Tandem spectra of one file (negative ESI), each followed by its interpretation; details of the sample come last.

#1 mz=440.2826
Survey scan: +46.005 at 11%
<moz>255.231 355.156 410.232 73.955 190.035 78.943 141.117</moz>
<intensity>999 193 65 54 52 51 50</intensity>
Unknown. RT 2.8 min. CE 35.

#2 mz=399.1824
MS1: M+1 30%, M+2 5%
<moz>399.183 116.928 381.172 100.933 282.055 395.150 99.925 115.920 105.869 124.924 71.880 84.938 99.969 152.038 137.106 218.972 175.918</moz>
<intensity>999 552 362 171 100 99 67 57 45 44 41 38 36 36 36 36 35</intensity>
No confident match or formula. RT 2.1 min. CE 35.

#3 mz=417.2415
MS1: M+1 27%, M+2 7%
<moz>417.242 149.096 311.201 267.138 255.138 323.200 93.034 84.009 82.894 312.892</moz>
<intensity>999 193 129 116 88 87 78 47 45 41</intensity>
Ion C28H33O3-, likely [M-H]- of C28H34O3; structure open. Class: Benzene and substituted derivatives. Confidence 0.97. RT 2.3 min. CE 35.
Ranked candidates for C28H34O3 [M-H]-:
- 2,6-bis[(3-tert-butyl-2-hydroxyphenyl)methyl]phenol, CC(C)(C)c1cccc(Cc2cccc(Cc3cccc(C(C)(C)C)c3O)c2O)c1O 13%
- CC(C)(C)c1ccc(O)c(Cc2cc(C(C)(C)C)cc(Cc3ccccc3O)c2O)c1 (in silico) 11%
- none of these 76%
Peak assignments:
- 93.034: C6H5O-
- 149.096: C10H13O-
- 255.138: C17H19O2-
- 267.138: C18H19O2-
- 311.201: C21H27O2-
- 323.200: C22H27O2- loss of C6H6O
- 417.242: C28H33O3- precursor

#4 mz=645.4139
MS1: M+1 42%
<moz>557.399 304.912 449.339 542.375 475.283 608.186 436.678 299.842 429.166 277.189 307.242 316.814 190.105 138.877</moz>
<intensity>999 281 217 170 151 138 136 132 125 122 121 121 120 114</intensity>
Not annotated. RT 2.8 min. CE 35.

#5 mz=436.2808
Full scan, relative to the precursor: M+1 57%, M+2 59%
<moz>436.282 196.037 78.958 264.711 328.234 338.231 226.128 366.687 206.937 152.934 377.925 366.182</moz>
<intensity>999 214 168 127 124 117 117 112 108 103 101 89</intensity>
Unassigned. RT 2.6 min. CE 35.

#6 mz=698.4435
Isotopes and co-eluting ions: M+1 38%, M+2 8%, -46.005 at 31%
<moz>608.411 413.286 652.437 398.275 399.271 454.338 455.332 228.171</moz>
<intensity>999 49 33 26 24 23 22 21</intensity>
Ion formula C33H60N7O9-; adduct and structure open. Class: Carboxylic acids and derivatives. Confidence 0.96. RT 2.0 min. CE 35.
Peak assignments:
- 608.411: C30H54N7O6- loss of C3H6O3

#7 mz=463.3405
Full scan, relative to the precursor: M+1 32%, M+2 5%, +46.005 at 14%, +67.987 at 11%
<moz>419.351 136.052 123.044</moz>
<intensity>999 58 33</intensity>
Ion formula C28H47O5-; adduct and structure open. Class: Prenol lipids. Confidence 0.98. RT 2.7 min. CE 35.
Peak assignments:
- 419.351: C27H47O3- loss of CO2

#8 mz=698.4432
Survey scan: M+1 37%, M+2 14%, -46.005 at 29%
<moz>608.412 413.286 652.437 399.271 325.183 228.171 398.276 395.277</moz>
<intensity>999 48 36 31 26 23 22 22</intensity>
Ion formula C33H60N7O9-; adduct and structure open. Class: Carboxylic acids and derivatives. Confidence 0.96. RT 1.9 min. CE 35.
Peak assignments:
- 608.412: C30H54N7O6- loss of C3H6O3

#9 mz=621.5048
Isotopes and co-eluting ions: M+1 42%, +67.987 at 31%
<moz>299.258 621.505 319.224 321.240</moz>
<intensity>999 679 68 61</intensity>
Ion formula C36H70NaO6-; adduct and structure open. This ion alone may not settle the call. Confidence 0.97. RT 2.0 min. CE 35.
Peak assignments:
- 299.258: C18H35O3-
- 621.505: C36H70NaO6- precursor

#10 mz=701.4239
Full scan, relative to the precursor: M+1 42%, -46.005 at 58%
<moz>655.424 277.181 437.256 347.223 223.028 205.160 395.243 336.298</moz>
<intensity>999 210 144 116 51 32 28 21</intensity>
Ion formula C40H61O10-; adduct and structure open. Confidence 0.98. RT 2.5 min. CE 35.
Peak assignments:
- 277.181: C17H25O3-
- 347.223: C21H31O4-
- 437.256: C24H37O7-
- 655.424: C39H59O8- loss of CH2O2

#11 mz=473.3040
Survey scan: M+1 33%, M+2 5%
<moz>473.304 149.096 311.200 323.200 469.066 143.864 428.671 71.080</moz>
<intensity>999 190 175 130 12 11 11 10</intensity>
Ion formula C32H41O3-; adduct and structure open. Confidence 0.98. RT 2.7 min. CE 35.
Peak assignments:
- 149.096: C10H13O-
- 311.200: C21H27O2-
- 323.200: C22H27O2-
- 473.304: C32H41O3- precursor

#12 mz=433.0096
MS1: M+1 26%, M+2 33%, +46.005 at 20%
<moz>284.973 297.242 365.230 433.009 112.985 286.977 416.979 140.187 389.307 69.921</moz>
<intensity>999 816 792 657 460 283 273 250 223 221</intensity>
No annotation. RT 1.9 min. CE 35.

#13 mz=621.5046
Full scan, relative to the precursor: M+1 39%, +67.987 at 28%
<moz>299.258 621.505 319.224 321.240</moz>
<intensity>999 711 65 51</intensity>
Ion formula C36H70NaO6-; adduct and structure open. This ion alone may not settle the call. Confidence 0.97. RT 2.1 min. CE 35.
Peak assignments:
- 299.258: C18H35O3-
- 621.505: C36H70NaO6- precursor

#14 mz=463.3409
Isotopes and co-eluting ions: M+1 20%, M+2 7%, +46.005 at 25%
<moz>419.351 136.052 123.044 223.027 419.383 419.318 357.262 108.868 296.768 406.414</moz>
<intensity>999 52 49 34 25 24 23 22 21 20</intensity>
Ion formula C28H47O5-; adduct and structure open. Class: Prenol lipids. Confidence 0.98. RT 2.6 min. CE 35.
Peak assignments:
- 123.044: C7H7O2-
- 419.351: C27H47O3- loss of CO2

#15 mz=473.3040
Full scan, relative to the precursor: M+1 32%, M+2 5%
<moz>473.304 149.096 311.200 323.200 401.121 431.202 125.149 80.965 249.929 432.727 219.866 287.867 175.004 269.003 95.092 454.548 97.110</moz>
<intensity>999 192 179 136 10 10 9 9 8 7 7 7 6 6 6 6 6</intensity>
Ion formula C32H41O3-; adduct and structure open. Class: Benzene and substituted derivatives. Confidence 0.99. RT 2.8 min. CE 35.
Peak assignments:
- 149.096: C10H13O-
- 311.200: C21H27O2-
- 323.200: C22H27O2-
- 473.304: C32H41O3- precursor

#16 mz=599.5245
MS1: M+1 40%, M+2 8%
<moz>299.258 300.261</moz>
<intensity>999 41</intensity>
Ion formula C36H71O6-; adduct and structure open. Class: Fatty Acyls. Confidence 0.99. RT 2.2 min. CE 35.
Peak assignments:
- 299.258: C18H35O3-

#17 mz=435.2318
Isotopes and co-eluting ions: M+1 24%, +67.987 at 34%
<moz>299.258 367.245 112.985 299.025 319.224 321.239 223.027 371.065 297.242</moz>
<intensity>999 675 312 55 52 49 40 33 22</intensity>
Unknown. RT 2.0 min. CE 35.

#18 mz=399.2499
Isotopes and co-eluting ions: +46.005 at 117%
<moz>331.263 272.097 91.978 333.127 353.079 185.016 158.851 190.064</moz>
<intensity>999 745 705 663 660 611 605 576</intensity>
No annotation. RT 2.8 min. CE 35.

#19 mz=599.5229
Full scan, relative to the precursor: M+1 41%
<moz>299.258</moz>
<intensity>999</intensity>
Ion formula C36H71O6-; adduct and structure open. Class: Fatty Acyls. Confidence 0.99. RT 2.1 min. CE 35.
Peak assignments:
- 299.258: C18H35O3-

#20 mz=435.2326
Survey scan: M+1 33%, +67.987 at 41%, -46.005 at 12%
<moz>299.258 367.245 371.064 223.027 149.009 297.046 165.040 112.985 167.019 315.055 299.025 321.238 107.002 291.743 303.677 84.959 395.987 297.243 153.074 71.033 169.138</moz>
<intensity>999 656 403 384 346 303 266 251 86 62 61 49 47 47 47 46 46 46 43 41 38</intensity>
Unassigned. RT 2.0 min. CE 35.

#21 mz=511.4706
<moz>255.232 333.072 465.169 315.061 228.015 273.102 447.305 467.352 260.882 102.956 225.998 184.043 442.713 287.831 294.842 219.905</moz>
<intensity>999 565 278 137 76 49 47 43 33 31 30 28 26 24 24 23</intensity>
Ion formula C32H63O4-; adduct and structure open. Confidence 0.97. RT 2.8 min. CE 35.
Peak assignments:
- 255.232: C16H31O2-

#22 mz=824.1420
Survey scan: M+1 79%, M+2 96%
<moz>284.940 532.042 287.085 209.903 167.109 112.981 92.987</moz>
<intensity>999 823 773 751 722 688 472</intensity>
Not annotated. RT 2.7 min. CE 35.

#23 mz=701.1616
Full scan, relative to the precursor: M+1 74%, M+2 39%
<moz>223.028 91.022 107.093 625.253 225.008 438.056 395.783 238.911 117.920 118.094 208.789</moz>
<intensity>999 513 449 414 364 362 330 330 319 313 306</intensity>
Unknown. RT 2.6 min. CE 35.

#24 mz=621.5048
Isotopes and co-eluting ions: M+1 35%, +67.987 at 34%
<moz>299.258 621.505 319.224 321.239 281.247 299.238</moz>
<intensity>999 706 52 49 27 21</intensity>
Ion formula C36H70NaO6-; adduct and structure open. This ion alone may not settle the call. Confidence 0.97. RT 2.2 min. CE 35.
Peak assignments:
- 299.258: C18H35O3-
- 621.505: C36H70NaO6- precursor

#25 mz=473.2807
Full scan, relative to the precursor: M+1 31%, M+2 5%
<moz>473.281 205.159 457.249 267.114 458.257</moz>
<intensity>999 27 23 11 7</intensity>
Ion formula C28H42O4P-; adduct and structure open. Confidence 0.99. RT 2.1 min. CE 35.
Peak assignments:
- 205.159: C14H21O-
- 267.114: C14H20O3P-
- 457.249: C27H38O4P- loss of CH4
- 473.281: C28H42O4P- precursor

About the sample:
Organism or sample type: Homo sapiens
Mass spectrometer: Obitrap ID-X Tribrid
Study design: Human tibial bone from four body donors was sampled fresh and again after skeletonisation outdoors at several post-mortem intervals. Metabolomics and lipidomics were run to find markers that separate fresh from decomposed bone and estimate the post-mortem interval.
Time: 790 days post-mortem
Decomposition stage: Skeletonised
Material: tibial bone
Clinical group: deceased body donor
Method: HILIC, negative ESI, metabolomics
Project: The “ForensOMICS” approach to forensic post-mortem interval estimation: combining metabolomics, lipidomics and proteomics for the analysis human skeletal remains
